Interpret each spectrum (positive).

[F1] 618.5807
S (above 50% of base peak): [477.995, 540.008]
M (10-50%): [145.992, 232.927, 246.920, 264.266, 265.268, 282.279 [C18H36NO+], 290.922, 309.951, 310.927, 331.964, 332.015, 351.972, 393.974, 455.988, 457.967, 475.990, 493.989, 538.015, 539.881, 558.020, 601.569]
ceramide; Cer 18:1;O2/22:2; C40H75NO3; [M+H]+. Retention time: 592 s.

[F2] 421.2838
S (above 50% of base peak): [251.081 [C15H11N2O2+]]
M (10-50%): [252.085, 321.160 [C20H21N2O2+]]
W (below 10%): [236.070 [C15H10NO2+], 238.079, 261.084, 308.153, 309.159 [C19H21N2O2+], 322.162, 350.201]
C27H37N2O2+; most likely C27H36N2O2 as [M+H]+. No structure assigned. Likely class: Anthracenes. Retention time: 600 s.
Ranked candidates for C27H36N2O2 [M+H]+: 10% 1-(2-ethylhexylamino)-4-(pentylamino)anthracene-9,10-dione, CCCCCNc1ccc(NCC(CC)CCCC)c2c1C(=O)c1ccccc1C2=O | 9% CCCCCCCCNc1ccc(NCCCCC)c2c1C(=O)c1ccccc1C2=O (in silico) | 9% CCCCC(CC)CNc1ccc(NCCC(C)C)c2c1C(=O)c1ccccc1C2=O | 72% other

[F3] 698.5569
S (above 50% of base peak): [264.267 [C18H34N+]]
M (10-50%): [184.072, 252.268 [C17H34N+], 265.276, 282.275, 518.494 [C34H64NO2+]]
W (below 10%): [95.084, 109.102 [C8H13+], 121.102 [C9H13+], 145.047, 173.152 [C10H21O2+], 184.049, 185.079, 193.015, 208.071, 247.238, 264.218 [C13H30NO4+], 266.279, 272.262, 282.034, 349.999, 506.457 [C32H60NO3+], 520.504 [C34H66NO2+], 521.480, 698.550 [C40H76NO8+ precursor]]
HexCer 18:1;O2/16:1, C40H75NO8, [M+H]+; hexosylceramide by its class-specific fragments. Retention time: 622 s.

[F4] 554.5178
S (above 50% of base peak): [264.266 [C18H34N+]]
M (10-50%): [252.266 [C17H34N+], 265.267, 282.277 [C18H36NO+]]
W (below 10%): [82.065, 121.085, 135.119, 253.270, 254.240, 283.279, 538.506]
C34H68NO4+; most likely C34H67NO4 as [M+H]+. No structure assigned. Retention time: 684 s.

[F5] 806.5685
S (above 50% of base peak): [184.073 [C5H15NO4P+]]
M (10-50%): [146.976]
W (below 10%): [143.999, 184.040 [C11H6NO2+], 198.865, 298.996, 340.291, 599.510, 602.526, 613.480, 617.010, 621.496 [C38H70O4P+], 623.503, 624.503, 745.453, 747.517, 804.532]
C46H81NO8P+; most likely C46H80NO8P as [M+H]+. No structure assigned. Retention time: 702 s.

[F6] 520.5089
S (above 50% of base peak): [264.268 [C18H34N+]]
M (10-50%): [252.265, 265.274]
W (below 10%): [107.085 [C8H11+], 253.268, 266.274]
Composition C34H66NO2+; not identified further. Likely class: Sphingolipids. Retention time: 718 s.

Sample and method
Species: Mus musculus
MS platform: maXis
Health: healthy
Extract: methanol-water (7:3)
Background: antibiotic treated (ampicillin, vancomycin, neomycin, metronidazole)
Treatment: gavage of Glycocholic acid
Method: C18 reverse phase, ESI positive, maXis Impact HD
Material: gall bladder
Project: Antibiotic Mice All Tissue
Repository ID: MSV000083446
